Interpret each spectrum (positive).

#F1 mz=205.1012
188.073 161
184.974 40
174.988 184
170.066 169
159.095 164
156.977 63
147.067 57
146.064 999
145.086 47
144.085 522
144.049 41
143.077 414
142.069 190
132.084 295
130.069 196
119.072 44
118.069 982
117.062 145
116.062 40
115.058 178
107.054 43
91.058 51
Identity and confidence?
Best formula C8H16N2O2S as [M+H]+; not identified further. Elutes at 1.5 min.
Peak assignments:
91.058 C4H11S+
107.054 C4H11OS+ (C4H6N2O lost)
115.058 C6H11S+ (C2H6N2O2 lost)
118.069 C5H12NS+ (C3H5NO2 lost)
130.069 C6H12NS+ (C2H5NO2 lost)
132.084 C6H14NS+ (C2H3NO2 lost)
142.069 C7H12NS+ (CH5NO2 lost)
144.049 C6H10NOS+ (C2H7NO lost)
144.085 C7H14NS+ (CH3NO2 lost)
146.064 C6H12NOS+ (C2H5NO lost)
159.095 C7H15N2S+ (CH2O2 lost)
170.066 C8H12NOS+ (H2O + NH3 lost)

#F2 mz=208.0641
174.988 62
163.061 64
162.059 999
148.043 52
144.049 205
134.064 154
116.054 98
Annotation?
Likely formula C7H13NO4S ([M+H]+, ion C7H14NO4S+). Class: Carboxylic acids and derivatives. Elutes at 2.6 min.
Peak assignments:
116.054 C5H10NS+ (C2H4O4 lost)
134.064 C5H12NOS+ (C2H2O3 lost)
144.049 C6H10NOS+ (CH2O2 + H2O lost)
148.043 C5H10NO2S+ (C2H4O2 lost)
162.059 C6H12NO2S+ (CH2O2 lost)

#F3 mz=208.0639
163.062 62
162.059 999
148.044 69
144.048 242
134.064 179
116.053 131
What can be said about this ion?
Likely formula C7H13NO4S ([M+H]+, ion C7H14NO4S+). Class: Carboxylic acids and derivatives. Elutes at 2.6 min.
Peak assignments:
116.053 C5H10NS+ (C2H4O4 lost)
134.064 C5H12NOS+ (C2H2O3 lost)
144.048 C6H10NOS+ (CH2O2 + H2O lost)
148.044 C5H10NO2S+ (C2H4O2 lost)
162.059 C6H12NO2S+ (CH2O2 lost)

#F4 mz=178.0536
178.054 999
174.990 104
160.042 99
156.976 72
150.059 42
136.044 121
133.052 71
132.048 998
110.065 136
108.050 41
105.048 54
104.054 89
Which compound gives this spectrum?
Likely formula C6H11NO3S ([M+H]+, ion C6H12NO3S+). Class: Carboxylic acids and derivatives. Elutes at 2.9 min.
Ranked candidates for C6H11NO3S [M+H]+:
N-formyl-l-methionine, CSCCC(NC=O)C(=O)O (0.17)
something else (0.83)
Peak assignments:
104.054 C4H10NS+ (C2H2O3 lost)
132.048 C5H10NOS+ (CH2O2 lost)
136.044 C4H10NO2S+ (C2H2O lost)
150.059 C5H12NO2S+ (CO lost)
178.054 C6H12NO3S+ (precursor)

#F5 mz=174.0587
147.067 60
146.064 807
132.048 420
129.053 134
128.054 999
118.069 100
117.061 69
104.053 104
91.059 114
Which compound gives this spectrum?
Ion formula probably C7H12NO2S+. Elutes at 3.1 min.
Peak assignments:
91.059 C4H11S+ (C3HNO2 lost)
104.053 C4H10NS+ (C3H2O2 lost)
118.069 C5H12NS+ (C2O2 lost)
128.054 C6H10NS+ (CH2O2 lost)
132.048 C5H10NOS+ (C2H2O lost)
146.064 C6H12NOS+ (CO lost)

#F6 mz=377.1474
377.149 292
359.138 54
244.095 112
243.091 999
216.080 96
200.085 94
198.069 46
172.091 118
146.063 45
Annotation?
Level 3: C17H20N4O6 | [M+H]+ | Riboflavin or isomer | Cc1cc2nc3c(=O)[nH]c(=O)nc-3n(CC(O)C(O)C(O)CO)c2cc1C. Belongs to Organoheterocyclic compounds > Pteridines and derivatives. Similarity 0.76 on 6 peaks. Elutes at 3.1 min.
Peak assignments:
172.091 C12H12O+•
359.138 C17H19N4O5+ (H2O lost)
377.149 C17H21N4O6+ (precursor)

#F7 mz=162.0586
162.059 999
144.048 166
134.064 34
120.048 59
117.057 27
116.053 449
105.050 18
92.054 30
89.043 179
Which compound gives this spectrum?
The ion is C6H12NO2S+. Elutes at 3.3 min.
Peak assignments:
89.043 C4H9S+ (C2H3NO2 lost)
92.054 C3H10NS+ (C3H2O2 lost)
116.053 C5H10NS+ (CH2O2 lost)
120.048 C4H10NOS+ (C2H2O lost)
134.064 C5H12NOS+ (CO lost)
144.048 C6H10NOS+ (H2O lost)
162.059 C6H12NO2S+ (precursor)

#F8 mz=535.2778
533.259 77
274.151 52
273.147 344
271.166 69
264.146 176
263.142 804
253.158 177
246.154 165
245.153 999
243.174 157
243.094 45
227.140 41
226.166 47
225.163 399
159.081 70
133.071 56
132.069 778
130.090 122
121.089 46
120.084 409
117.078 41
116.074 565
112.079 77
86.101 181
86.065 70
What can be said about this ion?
Likely formula C26H38N4O8 ([M+H]+, ion C26H39N4O8+). Class: Polypeptides. Elutes at 3.8 min.
Peak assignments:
132.069 C8H8N2+•
159.081 C11H11O+
227.140 C11H19N2O3+
243.174 C15H21N3+•
245.153 C14H19N3O+•
253.158 C13H21N2O3+
263.142 C14H19N2O3+
271.166 C13H23N2O4+
273.147 C12H21N2O5+

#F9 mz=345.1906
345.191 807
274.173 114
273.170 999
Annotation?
Likely formula C15H30O7 ([M+Na]+, ion C15H30NaO7+). Elutes at 4.0 min.
Ranked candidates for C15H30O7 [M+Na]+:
CC(O)COC(C)COC(C)COC(C)COCCC(=O)O (0.22)
CC(O)COC(C)COC(C)COC(C)COC(C)C(=O)O (in silico) (0.12)
CCCCOCCOCCOCCOCCOCCC(=O)O (0.07)
something else (0.59)

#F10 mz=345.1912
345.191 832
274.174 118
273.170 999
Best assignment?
Likely formula C15H30O7 ([M+Na]+, ion C15H30NaO7+). Elutes at 4.0 min.
Ranked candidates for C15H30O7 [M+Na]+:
CC(O)COC(C)COC(C)COC(C)COCCC(=O)O (0.22)
CC(O)COC(C)COC(C)COC(C)COC(C)C(=O)O (in silico) (0.12)
CCCCOCCOCCOCCOCCOCCC(=O)O (0.07)
something else (0.59)

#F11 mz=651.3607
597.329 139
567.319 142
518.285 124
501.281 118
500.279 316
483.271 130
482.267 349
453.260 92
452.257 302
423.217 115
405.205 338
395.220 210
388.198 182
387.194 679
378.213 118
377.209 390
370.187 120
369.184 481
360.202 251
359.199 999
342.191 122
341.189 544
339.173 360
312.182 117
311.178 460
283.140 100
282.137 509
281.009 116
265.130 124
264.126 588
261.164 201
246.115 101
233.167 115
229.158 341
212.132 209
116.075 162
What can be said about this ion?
Likely formula C32H50N4O10 ([M+H]+, ion C32H51N4O10+). Class: Carboxylic acids and derivatives. Elutes at 4.1 min.
Ranked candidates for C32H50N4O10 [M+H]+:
CC(C)CC(NC(=O)C(Cc1ccccc1)NCC(=O)C(O)C(O)C(O)CO)C(=O)NC(CC(C)C)C(=O)N1CCCC1C(=O)O (in silico) (0.18)
something else (0.82)
Peak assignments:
212.132 C14H16N2+•
246.115 C14H16NO3+
261.164 C20H21+
264.126 C14H18NO4+
282.137 C14H20NO5+
311.178 C19H23N2O2+
339.173 C20H23N2O3+
341.189 C20H25N2O3+
359.199 C20H27N2O4+
369.184 C21H25N2O4+
377.209 C20H29N2O5+
387.194 C21H27N2O5+
395.220 C20H31N2O6+
405.205 C21H29N2O6+
423.217 C21H31N2O7+
500.279 C27H38N3O6+
518.285 C24H42N2O10+•

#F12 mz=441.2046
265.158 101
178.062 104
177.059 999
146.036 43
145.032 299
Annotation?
C24H28N2O6, seen as [M+H]+. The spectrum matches Diferuloyl putrescine, COc1cc(C=CC(=O)NCCCCNC(=O)C=Cc2ccc(O)c(OC)c2)ccc1O (MSI level 2). Compound class: Benzenoids / Phenols. Elutes at 4.3 min.
Peak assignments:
177.059 C13H7N+•
265.158 C19H21O+

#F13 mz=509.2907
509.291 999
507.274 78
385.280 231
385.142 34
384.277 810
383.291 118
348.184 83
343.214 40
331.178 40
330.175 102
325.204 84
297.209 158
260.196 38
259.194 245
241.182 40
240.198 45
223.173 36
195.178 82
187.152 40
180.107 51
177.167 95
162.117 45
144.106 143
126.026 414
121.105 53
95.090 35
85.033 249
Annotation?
Likely formula C23H44N2O8S ([M+H]+, ion C23H45N2O8S+). Class: Fatty Acyls. Elutes at 4.3 min.
Ranked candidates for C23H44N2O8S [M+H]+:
C[N+](C)(C)CC(CC(=O)[O-])OC(=O)CCCCCCCCCCCCC(=O)NCCS(=O)(=O)O (in silico) (0.22)
something else (0.78)
Peak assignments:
126.026 C5H6N2S+•
180.107 C7H18NO2S+
187.152 C11H23S+
240.198 C14H26NO2+
241.182 C14H25O3+
259.194 C17H25NO+•
297.209 C17H29O4+
330.175 C16H28NO4S+
343.214 C18H31O6+
348.184 C16H30NO5S+
383.291 C21H39N2O4+
384.277 C21H38NO5+
509.291 C23H45N2O8S+ (precursor)

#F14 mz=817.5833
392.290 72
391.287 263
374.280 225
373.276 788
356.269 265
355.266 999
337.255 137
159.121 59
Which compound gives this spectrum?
Ion formula probably C48H81O10+. Elutes at 5.2 min.
Ranked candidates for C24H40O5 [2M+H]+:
cholic acid, CC(CCC(=O)O)C1CCC2C3C(O)CC4CC(O)CCC4(C)C3CC(O)C12C (0.30)
something else (0.70)
Peak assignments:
337.255 C24H33O+
355.266 C24H35O2+
373.276 C24H37O3+
391.287 C24H39O4+

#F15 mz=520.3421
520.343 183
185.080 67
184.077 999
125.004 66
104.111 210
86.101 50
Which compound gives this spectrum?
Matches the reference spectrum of LPC 18:2: C26H50NO7P, ion [M+H]+. Class: lysophosphatidylcholine. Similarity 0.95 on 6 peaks. Elutes at 6.4 min.
Peak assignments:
184.077 C12H10NO+
520.343 C26H51NO7P+ (precursor)

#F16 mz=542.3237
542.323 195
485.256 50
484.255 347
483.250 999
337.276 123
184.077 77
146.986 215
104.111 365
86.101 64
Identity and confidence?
Likely formula C26H50NO7P ([M+Na]+, ion C26H50NNaO7P+). Class: Glycerophospholipids. Elutes at 6.5 min.
Peak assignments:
146.986 C4H4O4P+
184.077 C12H10NO+
337.276 C21H37O3+
483.250 C23H41NaO7P+ (C3H9N lost)
542.323 C26H50NNaO7P+ (precursor)

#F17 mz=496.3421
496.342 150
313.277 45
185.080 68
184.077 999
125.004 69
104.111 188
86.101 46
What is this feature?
Lipid LPC 16:0 (C24H51NO7P, [M]+), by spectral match. Class: lysophosphatidylcholine. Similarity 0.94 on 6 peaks. Elutes at 6.6 min.
Peak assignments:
184.077 C12H10NO+
313.277 C19H37O3+
496.342 C24H51NO7P+ (precursor)

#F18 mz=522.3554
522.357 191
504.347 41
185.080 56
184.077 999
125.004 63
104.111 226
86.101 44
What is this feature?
Lipid LPC 18:1 (C26H52NO7P, [M+H]+), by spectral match. Compound class: lysophosphatidylcholine. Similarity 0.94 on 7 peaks. Elutes at 6.8 min.
Peak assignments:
184.077 C12H10NO+
504.347 C26H51NO6P+ (H2O lost)
522.357 C26H53NO7P+ (precursor)

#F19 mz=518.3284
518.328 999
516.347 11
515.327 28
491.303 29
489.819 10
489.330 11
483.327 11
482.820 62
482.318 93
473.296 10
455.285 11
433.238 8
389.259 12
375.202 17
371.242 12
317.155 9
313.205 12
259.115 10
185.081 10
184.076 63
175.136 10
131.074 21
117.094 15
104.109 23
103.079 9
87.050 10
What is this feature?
[M+H]+ of LPC 18:3, C26H48NO7P (rule-based lipid annotation). Elutes at 7.1 min.
Peak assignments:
131.074 C9H9N+•
184.076 C12H10NO+
259.115 C19H15O+
317.155 C15H26O5P+
433.238 C21H38O7P+ (C5H11N lost)
455.285 C24H42NO5P+•
473.296 C24H44NO6P+•
518.328 C26H49NO7P+ (precursor)

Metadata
Organism: Mus musculus
Mass spectrometer: impact
Run details: time: day 14 post-infection; latitude and longitude as deposited: 32.84 N, 117.26 W; infection phase: post; method: LC-MS C18 positive ESI, maXis Impact; extract: 50% methanol; treatment: Trypanosoma cruzi infection (CL+Luc); health: Chagas disease (infected); material: feces
MassIVE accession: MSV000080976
